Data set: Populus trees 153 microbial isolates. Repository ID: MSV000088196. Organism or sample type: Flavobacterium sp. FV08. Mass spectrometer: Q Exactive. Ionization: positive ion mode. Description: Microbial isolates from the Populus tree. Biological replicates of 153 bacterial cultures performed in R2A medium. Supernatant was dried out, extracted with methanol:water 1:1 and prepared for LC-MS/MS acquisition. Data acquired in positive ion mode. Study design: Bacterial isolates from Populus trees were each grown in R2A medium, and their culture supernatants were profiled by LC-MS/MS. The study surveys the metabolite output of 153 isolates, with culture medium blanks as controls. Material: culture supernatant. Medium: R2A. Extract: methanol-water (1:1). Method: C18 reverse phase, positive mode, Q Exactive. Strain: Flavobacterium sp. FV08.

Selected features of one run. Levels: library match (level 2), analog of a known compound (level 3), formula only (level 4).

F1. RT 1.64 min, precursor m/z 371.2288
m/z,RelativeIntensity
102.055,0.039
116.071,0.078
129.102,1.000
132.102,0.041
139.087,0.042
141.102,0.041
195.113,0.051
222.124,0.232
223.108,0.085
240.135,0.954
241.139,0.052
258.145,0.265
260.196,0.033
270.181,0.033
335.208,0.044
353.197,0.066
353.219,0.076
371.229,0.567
The ion is C17H31N4O5+. Confidence 1.00.
Fragment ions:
371.229 = precursor
353.219 = C17H29N4O4+ (H2O lost)
335.208 = C17H27N4O3+ (2 H2O lost)
258.145 = C11H20N3O4+ (C6H11NO lost)
240.135 = C11H18N3O3+ (C6H13NO2 lost)
223.108 = C11H15N2O3+ (C6H16N2O2 lost)
222.124 = C11H16N3O2+ (C6H15NO3 lost)
195.113 = C10H15N2O2+ (C7H16N2O3 lost)
141.102 = C7H13N2O+
139.087 = C7H11N2O+
132.102 = C6H14NO2+
129.102 = C6H13N2O+
116.071 = C5H10NO2+

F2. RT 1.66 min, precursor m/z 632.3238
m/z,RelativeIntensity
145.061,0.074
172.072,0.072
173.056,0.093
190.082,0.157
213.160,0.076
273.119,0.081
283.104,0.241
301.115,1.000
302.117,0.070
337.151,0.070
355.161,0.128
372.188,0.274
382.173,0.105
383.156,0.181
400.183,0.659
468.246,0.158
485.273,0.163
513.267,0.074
Likely formula C26H45N7O11 ([M+H]+, ion C26H46N7O11+). Confidence 0.91.
Fragment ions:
513.267 = C22H37N6O8+ (C4H9NO3 lost)
485.273 = C21H37N6O7+ (C5H9NO4 lost)
382.173 = C16H24N5O6+
372.188 = C15H26N5O6+
355.161 = C15H23N4O6+
337.151 = C15H21N4O5+
301.115 = C11H17N4O6+
283.104 = C11H15N4O5+
213.160 = C11H21N2O2+
190.082 = C6H12N3O4+
173.056 = C6H9N2O4+
172.072 = C6H10N3O3+
145.061 = C5H9N2O3+

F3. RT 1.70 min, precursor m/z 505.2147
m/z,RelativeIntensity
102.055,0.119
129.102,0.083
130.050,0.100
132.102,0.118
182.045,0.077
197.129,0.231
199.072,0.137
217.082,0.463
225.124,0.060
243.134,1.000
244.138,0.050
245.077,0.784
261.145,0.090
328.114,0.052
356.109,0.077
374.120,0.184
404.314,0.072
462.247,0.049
Likely formula C20H32N4O11 ([M+H]+, ion C20H33N4O11+). Confidence 1.00.
Fragment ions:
374.120 = C14H20N3O9+ (C6H13NO2 lost)
356.109 = C14H18N3O8+ (C6H15NO3 lost)
328.114 = C13H18N3O7+ (C7H15NO4 lost)
261.145 = C11H21N2O5+
245.077 = C9H13N2O6+
243.134 = C11H19N2O4+
225.124 = C11H17N2O3+
217.082 = C8H13N2O5+
199.072 = C8H11N2O4+
197.129 = C10H17N2O2+
182.045 = C8H8NO4+
132.102 = C6H14NO2+
130.050 = C5H8NO3+
129.102 = C6H13N2O+
102.055 = C4H8NO2+

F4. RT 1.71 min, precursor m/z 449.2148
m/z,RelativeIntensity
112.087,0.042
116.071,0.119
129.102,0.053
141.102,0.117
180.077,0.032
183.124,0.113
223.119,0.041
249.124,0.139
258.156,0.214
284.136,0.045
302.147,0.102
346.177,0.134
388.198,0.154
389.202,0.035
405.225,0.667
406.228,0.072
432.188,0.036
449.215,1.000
Likely formula C20H28N6O6 ([M+H]+, ion C20H29N6O6+). Confidence 0.97.
Fragment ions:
449.215 = precursor
432.188 = C20H26N5O6+ (NH3 lost)
405.225 = C19H29N6O4+ (CO2 lost)
388.198 = C19H26N5O4+ (CH3NO2 lost)
346.177 = C18H24N3O4+ (C2H5N3O2 lost)
302.147 = C11H20N5O5+ (C9H9NO lost)
284.136 = C11H18N5O4+ (C9H11NO2 lost)
258.156 = C10H20N5O3+ (C10H9NO3 lost)
249.124 = C13H17N2O3+
223.119 = C10H15N4O2+
183.124 = C8H15N4O+
180.077 = C8H10N3O2+
141.102 = C7H13N2O+
129.102 = C6H13N2O+
116.071 = C5H10NO2+
112.087 = C5H10N3+

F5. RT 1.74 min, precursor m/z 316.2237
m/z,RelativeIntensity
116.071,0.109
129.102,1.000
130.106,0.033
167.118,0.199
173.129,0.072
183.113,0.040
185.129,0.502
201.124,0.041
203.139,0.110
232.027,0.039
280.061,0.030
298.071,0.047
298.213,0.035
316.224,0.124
Likely formula C15H29N3O4 ([M+H]+, ion C15H30N3O4+). Confidence 0.80.
Fragment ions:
316.224 = precursor
203.139 = C9H19N2O3+ (C6H11NO lost)
201.124 = C9H17N2O3+ (C6H13NO lost)
185.129 = C9H17N2O2+ (C6H13NO2 lost)
173.129 = C8H17N2O2+ (C7H13NO2 lost)
167.118 = C9H15N2O+ (C6H15NO3 lost)
129.102 = C6H13N2O+ (C9H17NO3 lost)
116.071 = C5H10NO2+

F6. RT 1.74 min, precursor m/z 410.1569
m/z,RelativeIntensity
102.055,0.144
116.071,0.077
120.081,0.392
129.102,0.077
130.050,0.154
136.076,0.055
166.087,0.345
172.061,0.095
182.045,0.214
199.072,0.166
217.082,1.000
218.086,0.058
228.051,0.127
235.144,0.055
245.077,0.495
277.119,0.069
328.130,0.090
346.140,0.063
Likely formula C18H23N3O8 ([M+H]+, ion C18H24N3O8+). Confidence 1.00.
Fragment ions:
346.140 = C17H20N3O5+ (CH2O2 + H2O lost)
328.130 = C17H18N3O4+ (CH6O4 lost)
277.119 = C14H17N2O4+ (C4H7NO4 lost)
245.077 = C9H13N2O6+ (C9H11NO2 lost)
235.144 = C13H19N2O2+ (C5H5NO6 lost)
228.051 = C9H10NO6+ (C9H14N2O2 lost)
217.082 = C8H13N2O5+ (C10H11NO3 lost)
199.072 = C8H11N2O4+
182.045 = C8H8NO4+
172.061 = C7H10NO4+
166.087 = C9H12NO2+
136.076 = C8H10NO+
130.050 = C5H8NO3+
129.102 = C6H13N2O+
120.081 = C8H10N+
116.071 = C5H10NO2+
102.055 = C4H8NO2+
Possible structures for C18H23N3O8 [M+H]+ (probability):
Asp-Glu-Phe, NC(CC(=O)O)C(=O)NC(CCC(=O)O)C(=O)NC(Cc1ccccc1)C(=O)O 0.46
something else 0.54

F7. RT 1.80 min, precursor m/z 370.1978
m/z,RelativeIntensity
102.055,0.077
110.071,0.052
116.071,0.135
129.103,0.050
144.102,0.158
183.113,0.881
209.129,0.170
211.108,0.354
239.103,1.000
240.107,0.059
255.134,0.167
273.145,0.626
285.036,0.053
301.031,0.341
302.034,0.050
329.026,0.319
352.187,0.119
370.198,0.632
Likely formula C17H27N3O6 ([M+H]+, ion C17H28N3O6+). Confidence 0.95.
Fragment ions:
370.198 = precursor
352.187 = C17H26N3O5+ (H2O lost)
273.145 = C12H21N2O5+ (C5H7NO lost)
255.134 = C12H19N2O4+ (C5H9NO2 lost)
239.103 = C11H15N2O4+ (C6H13NO2 lost)
211.108 = C10H15N2O3+ (C7H13NO3 lost)
209.129 = C11H17N2O2+ (C6H11NO4 lost)
183.113 = C9H15N2O2+ (C8H13NO4 lost)
144.102 = C7H14NO2+
129.103 = C6H13N2O+
116.071 = C5H10NO2+
110.071 = C5H8N3+
102.055 = C4H8NO2+

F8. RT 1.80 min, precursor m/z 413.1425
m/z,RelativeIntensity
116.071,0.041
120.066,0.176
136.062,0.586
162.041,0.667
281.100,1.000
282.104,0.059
Tentative: N6-Threonylcarbamoyladenosine (C15H20N6O8, [M+H]+), c1(NC(=O)NC(C(=O)O)C(C)O)ncnc2c1ncn2C1OC(CO)C(O)C1O, or a close isomer.
Fragment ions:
281.100 = C10H13N6O4+ (C5H8O4 lost)
162.041 = C6H4N5O+
136.062 = C5H6N5+
120.066 = C4H10NO3+

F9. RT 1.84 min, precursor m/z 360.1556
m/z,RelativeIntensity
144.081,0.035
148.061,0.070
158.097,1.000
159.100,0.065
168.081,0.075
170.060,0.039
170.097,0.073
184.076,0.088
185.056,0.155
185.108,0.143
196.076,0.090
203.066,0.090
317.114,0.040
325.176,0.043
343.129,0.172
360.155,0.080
Likely formula C18H21N3O5 ([M+H]+, ion C18H22N3O5+). Confidence 1.00.
Fragment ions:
360.155 = precursor
343.129 = C18H19N2O5+ (NH3 lost)
317.114 = C16H17N2O5+ (C2H5N lost)
203.066 = C7H11N2O5+ (C11H11N lost)
196.076 = C13H10NO+ (C5H12N2O4 lost)
185.108 = C12H13N2+ (C6H9NO5 lost)
185.056 = C7H9N2O4+ (C11H13NO lost)
184.076 = C12H10NO+ (C6H12N2O4 lost)
170.097 = C12H12N+ (C6H10N2O5 lost)
168.081 = C12H10N+ (C6H12N2O5 lost)
158.097 = C11H12N+
148.061 = C5H10NO4+
Possible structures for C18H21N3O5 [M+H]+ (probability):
CC1NC(C(=O)NC(CCC(=O)O)C(=O)O)Cc2c1[nH]c1ccccc21 (in silico) 0.14
something else 0.86

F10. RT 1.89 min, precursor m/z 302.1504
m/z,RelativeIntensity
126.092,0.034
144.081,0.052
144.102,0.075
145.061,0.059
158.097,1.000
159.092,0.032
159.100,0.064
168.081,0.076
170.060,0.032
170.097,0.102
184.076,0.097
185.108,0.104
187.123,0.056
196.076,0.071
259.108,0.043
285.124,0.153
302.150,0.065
Likely formula C16H19N3O3 ([M+H]+, ion C16H20N3O3+). Confidence 1.00.
Fragment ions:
302.150 = precursor
285.124 = C16H17N2O3+ (NH3 lost)
259.108 = C14H15N2O3+ (C2H5N lost)
196.076 = C13H10NO+ (C3H10N2O2 lost)
187.123 = C12H15N2+ (C4H5NO3 lost)
185.108 = C12H13N2+ (C4H7NO3 lost)
184.076 = C12H10NO+ (C4H10N2O2 lost)
170.097 = C12H12N+ (C4H8N2O3 lost)
168.081 = C12H10N+ (C4H10N2O3 lost)
158.097 = C11H12N+ (C5H8N2O3 lost)
145.061 = C5H9N2O3+ (C11H11N lost)
144.102 = C7H14NO2+ (C9H6N2O lost)
144.081 = C10H10N+ (C6H10N2O3 lost)
Possible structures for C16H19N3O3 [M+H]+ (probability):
CC(NC(=O)C1Cc2c([nH]c3ccccc23)C(C)N1)C(=O)O (in silico) 0.16
something else 0.84

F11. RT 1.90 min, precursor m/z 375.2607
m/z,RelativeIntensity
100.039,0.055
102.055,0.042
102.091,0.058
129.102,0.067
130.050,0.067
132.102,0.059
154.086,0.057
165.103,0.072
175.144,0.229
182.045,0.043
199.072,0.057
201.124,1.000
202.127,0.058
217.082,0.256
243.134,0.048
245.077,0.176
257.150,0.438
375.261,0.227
Likely formula C17H34N4O5 ([M+H]+, ion C17H35N4O5+). Confidence 0.93.
Fragment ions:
375.261 = precursor
257.150 = C12H21N2O4+ (C5H14N2O lost)
243.134 = C11H19N2O4+ (C6H16N2O lost)
217.082 = C8H13N2O5+ (C9H22N2 lost)
201.124 = C9H17N2O3+ (C8H18N2O2 lost)
199.072 = C8H11N2O4+ (C9H24N2O lost)
182.045 = C8H8NO4+ (C9H27N3O lost)
175.144 = C8H19N2O2+
165.103 = C9H13N2O+
154.086 = C8H12NO2+
132.102 = C6H14NO2+
130.050 = C5H8NO3+
129.102 = C6H13N2O+
102.091 = C5H12NO+
102.055 = C4H8NO2+
100.039 = C4H6NO2+
Possible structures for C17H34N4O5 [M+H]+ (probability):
CCC(=O)N(O)CCCCCNC(=O)CCC(=O)N(O)CCCCCN (in silico) 0.19
something else 0.81

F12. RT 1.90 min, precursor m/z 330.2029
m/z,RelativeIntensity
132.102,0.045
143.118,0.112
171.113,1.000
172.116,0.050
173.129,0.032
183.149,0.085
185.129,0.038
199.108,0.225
Likely formula C15H27N3O5 ([M+H]+, ion C15H28N3O5+). Confidence 0.99.
Fragment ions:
199.108 = C9H15N2O3+ (C6H13NO2 lost)
183.149 = C10H19N2O+ (C5H9NO4 lost)
171.113 = C8H15N2O2+ (C7H13NO3 lost)
143.118 = C7H15N2O+ (C8H13NO4 lost)
132.102 = C6H14NO2+ (C9H14N2O3 lost)

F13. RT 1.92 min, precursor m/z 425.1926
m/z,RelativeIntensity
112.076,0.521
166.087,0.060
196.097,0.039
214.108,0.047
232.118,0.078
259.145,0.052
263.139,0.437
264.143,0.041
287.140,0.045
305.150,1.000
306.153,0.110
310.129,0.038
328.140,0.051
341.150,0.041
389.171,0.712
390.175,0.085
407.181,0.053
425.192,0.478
Likely formula C20H28N2O8 ([M+H]+, ion C20H29N2O8+). Class: Carboxylic acids and derivatives. Confidence 1.00.
Fragment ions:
425.192 = precursor
407.181 = C20H27N2O7+ (H2O lost)
389.171 = C20H25N2O6+ (2 H2O lost)
341.150 = C19H21N2O4+ (CH8O4 lost)
328.140 = C15H22NO7+ (C5H7NO lost)
305.150 = C16H21N2O4+ (C4H8O4 lost)
287.140 = C16H19N2O3+ (C4H10O5 lost)
263.139 = C14H19N2O3+ (C6H10O5 lost)
259.145 = C15H19N2O2+ (C5H10O6 lost)
232.118 = C10H18NO5+ (C10H11NO3 lost)
214.108 = C10H16NO4+
166.087 = C9H12NO2+
112.076 = C6H10NO+

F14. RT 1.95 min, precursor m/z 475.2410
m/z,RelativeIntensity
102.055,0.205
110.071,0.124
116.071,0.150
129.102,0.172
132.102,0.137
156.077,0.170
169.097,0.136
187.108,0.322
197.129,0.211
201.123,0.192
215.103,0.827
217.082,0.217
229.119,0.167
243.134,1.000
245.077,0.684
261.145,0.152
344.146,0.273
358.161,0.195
Likely formula C20H34N4O9 ([M+H]+, ion C20H35N4O9+). Confidence 0.96.
Fragment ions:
358.161 = C15H24N3O7+ (C5H11NO2 lost)
344.146 = C14H22N3O7+ (C6H13NO2 lost)
261.145 = C11H21N2O5+
245.077 = C9H13N2O6+
243.134 = C11H19N2O4+
229.119 = C10H17N2O4+
217.082 = C8H13N2O5+
215.103 = C9H15N2O4+
201.123 = C9H17N2O3+
197.129 = C10H17N2O2+
187.108 = C8H15N2O3+
169.097 = C8H13N2O2+
156.077 = C6H10N3O2+
132.102 = C6H14NO2+
129.102 = C6H13N2O+
116.071 = C5H10NO2+
110.071 = C5H8N3+
102.055 = C4H8NO2+

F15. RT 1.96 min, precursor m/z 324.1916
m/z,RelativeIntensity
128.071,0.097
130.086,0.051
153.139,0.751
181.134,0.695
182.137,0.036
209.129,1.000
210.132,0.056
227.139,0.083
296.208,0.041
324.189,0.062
Likely formula C16H25N3O4 ([M+H]+, ion C16H26N3O4+). Confidence 0.98.
Fragment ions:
324.189 = precursor
227.139 = C11H19N2O3+ (C5H7NO lost)
209.129 = C11H17N2O2+ (C5H9NO2 lost)
181.134 = C10H17N2O+ (C6H9NO3 lost)
153.139 = C9H17N2+ (C7H9NO4 lost)
130.086 = C6H12NO2+ (C10H14N2O2 lost)
128.071 = C6H10NO2+ (C10H16N2O2 lost)

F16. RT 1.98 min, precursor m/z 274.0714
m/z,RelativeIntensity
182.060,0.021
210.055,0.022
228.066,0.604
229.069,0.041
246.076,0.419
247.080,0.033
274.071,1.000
Likely formula C14H11NO5 ([M+H]+, ion C14H12NO5+). Confidence 0.94.
Fragment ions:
274.071 = precursor
246.076 = C13H12NO4+ (CO lost)
228.066 = C13H10NO3+ (CH2O2 lost)

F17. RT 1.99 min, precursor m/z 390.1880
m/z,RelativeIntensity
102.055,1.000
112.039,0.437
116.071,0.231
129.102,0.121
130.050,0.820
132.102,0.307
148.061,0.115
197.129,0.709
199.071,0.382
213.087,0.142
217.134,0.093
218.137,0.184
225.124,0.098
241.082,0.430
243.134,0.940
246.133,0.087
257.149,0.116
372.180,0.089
Likely formula C16H27N3O8 ([M+H]+, ion C16H28N3O8+). Confidence 0.97.
Fragment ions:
257.149 = C12H21N2O4+ (C4H7NO4 lost)
243.134 = C11H19N2O4+ (C5H9NO4 lost)
241.082 = C10H13N2O5+ (C6H15NO3 lost)
225.124 = C11H17N2O3+ (C5H11NO5 lost)
217.134 = C13H17N2O+ (C3H11NO7 lost)
213.087 = C9H13N2O4+ (C7H15NO4 lost)
199.071 = C8H11N2O4+ (C8H17NO4 lost)
197.129 = C10H17N2O2+ (C6H11NO6 lost)
148.061 = C5H10NO4+
132.102 = C6H14NO2+
130.050 = C5H8NO3+
129.102 = C6H13N2O+
116.071 = C5H10NO2+
112.039 = C5H6NO2+
102.055 = C4H8NO2+

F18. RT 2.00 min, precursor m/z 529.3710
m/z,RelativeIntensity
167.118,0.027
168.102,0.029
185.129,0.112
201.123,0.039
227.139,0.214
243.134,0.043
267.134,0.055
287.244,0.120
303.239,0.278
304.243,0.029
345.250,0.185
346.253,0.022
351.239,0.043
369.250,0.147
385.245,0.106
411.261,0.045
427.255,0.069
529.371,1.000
Likely formula C25H48N6O6 ([M+H]+, ion C25H49N6O6+). Confidence 0.99.
Fragment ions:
529.371 = precursor
427.255 = C20H35N4O6+ (C5H14N2 lost)
411.261 = C20H35N4O5+ (C5H14N2O lost)
385.245 = C18H33N4O5+ (C7H16N2O lost)
369.250 = C18H33N4O4+ (C7H16N2O2 lost)
351.239 = C18H31N4O3+ (C7H18N2O3 lost)
345.250 = C16H33N4O4+ (C9H16N2O2 lost)
303.239 = C14H31N4O3+
287.244 = C14H31N4O2+
267.134 = C13H19N2O4+
243.134 = C11H19N2O4+
227.139 = C11H19N2O3+
201.123 = C9H17N2O3+
185.129 = C9H17N2O2+
168.102 = C9H14NO2+
167.118 = C9H15N2O+
Possible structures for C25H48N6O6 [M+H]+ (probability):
CC(=O)NCCCCCNC(=O)CCC(=O)NCCCCCNC(=O)CCC(=O)N(O)CCCCCN (in silico) 0.05
CC(=O)NCCCCCNC(=O)CCC(=O)N(O)CCCCCNC(=O)CCC(=O)NCCCCCN (in silico) 0.04
CC(=O)NCCCCCNC(=O)CCC(=O)NCCCCCNC(=O)CCC(=O)NCCCCCNO 0.03
something else 0.88

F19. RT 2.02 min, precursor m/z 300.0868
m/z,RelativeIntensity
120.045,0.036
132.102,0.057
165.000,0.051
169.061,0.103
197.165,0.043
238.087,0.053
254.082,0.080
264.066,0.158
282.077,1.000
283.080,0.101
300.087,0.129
Ion formula probably C16H14NO5+. Confidence 0.70.
Fragment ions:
300.087 = precursor
282.077 = C16H12NO4+ (H2O lost)
264.066 = C16H10NO3+ (2 H2O lost)
254.082 = C15H12NO3+ (CH2O2 lost)
238.087 = C15H12NO2+ (CH2O3 lost)

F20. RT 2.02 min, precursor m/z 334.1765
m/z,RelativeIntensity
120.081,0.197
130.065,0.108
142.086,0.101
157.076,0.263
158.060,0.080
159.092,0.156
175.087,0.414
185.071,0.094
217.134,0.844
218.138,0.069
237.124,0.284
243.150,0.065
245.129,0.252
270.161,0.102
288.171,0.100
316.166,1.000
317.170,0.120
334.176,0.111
Likely formula C17H23N3O4 ([M+H]+, ion C17H24N3O4+). Class: Carboxylic acids and derivatives. Confidence 0.89.
Fragment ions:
334.176 = precursor
316.166 = C17H22N3O3+ (H2O lost)
288.171 = C16H22N3O2+ (CH2O2 lost)
270.161 = C16H20N3O+ (CH2O2 + H2O lost)
245.129 = C14H17N2O2+ (C3H7NO2 lost)
243.150 = C15H19N2O+ (C2H5NO3 lost)
237.124 = C12H17N2O3+ (C5H7NO lost)
217.134 = C13H17N2O+ (C4H7NO3 lost)
185.071 = C11H9N2O+ (C6H15NO3 lost)
175.087 = C10H11N2O+ (C7H13NO3 lost)
159.092 = C10H11N2+ (C7H13NO4 lost)
158.060 = C10H8NO+ (C7H16N2O3 lost)
157.076 = C10H9N2+ (C7H15NO4 lost)
142.086 = C7H12NO2+ (C10H12N2O2 lost)
130.065 = C9H8N+
120.081 = C8H10N+
Possible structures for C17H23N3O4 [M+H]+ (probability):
CC(C)CC(NC(=O)C(N)CC1C(=O)Nc2ccccc21)C(=O)O 0.09
CCC(C)C(NC(=O)C1CC2(O)c3ccccc3NC2N1)C(=O)O (in silico) 0.06
CC(C)CC(NC(=O)C1CC2(O)c3ccccc3NC2N1)C(=O)O (in silico) 0.03
something else 0.82
